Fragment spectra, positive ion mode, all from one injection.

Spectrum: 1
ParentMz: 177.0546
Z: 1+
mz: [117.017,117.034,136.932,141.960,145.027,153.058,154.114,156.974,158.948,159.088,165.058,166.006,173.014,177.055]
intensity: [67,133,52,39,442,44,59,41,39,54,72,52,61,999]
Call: The ion is C10H9O3+. Possibly formed in the source. Retention 79 s.
Annotated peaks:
117.034 = C8H5O+ (loss of C2H4O2)
145.027 = C9H5O2+ (loss of CH4O)
177.055 = C10H9O3+ precursor

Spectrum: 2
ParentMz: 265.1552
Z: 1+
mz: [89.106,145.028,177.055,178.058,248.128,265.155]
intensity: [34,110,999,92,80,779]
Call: Feruloylputrescine, COc1cc(C=CC(=O)NCCCCN)ccc1O; C14H20N2O3, [M+H]+. No standard was run. Likely class: Cinnamic acids and derivatives. Retention 89 s.
Annotated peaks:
145.028 = C9H5O2+
177.055 = C10H9O3+ feruloyl acylium
248.128 = C14H18NO3+ (loss of NH3)
265.155 = C14H21N2O3+ precursor
Chance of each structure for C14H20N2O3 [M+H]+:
0.99 Feruloylputrescine, COc1cc(C=CC(=O)NCCCCN)ccc1O
0.01 none of these

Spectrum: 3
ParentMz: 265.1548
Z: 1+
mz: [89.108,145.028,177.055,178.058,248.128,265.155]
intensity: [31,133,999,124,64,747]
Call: The ion is C14H21N2O3+. Likely class: Cinnamic acids and derivatives. Retention 91 s.
Annotated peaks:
145.028 = C9H5O2+
177.055 = C10H9O3+ (loss of C4H12N2)
248.128 = C14H18NO3+ (loss of NH3)
265.155 = C14H21N2O3+ precursor

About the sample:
Source: Citrus sinensis
Instrument: maXis 4G
Preparation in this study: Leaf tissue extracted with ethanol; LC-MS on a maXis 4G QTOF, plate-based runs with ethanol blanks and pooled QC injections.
Strain: Valencia orange
Material: leaf
Extract: ethanol
Study: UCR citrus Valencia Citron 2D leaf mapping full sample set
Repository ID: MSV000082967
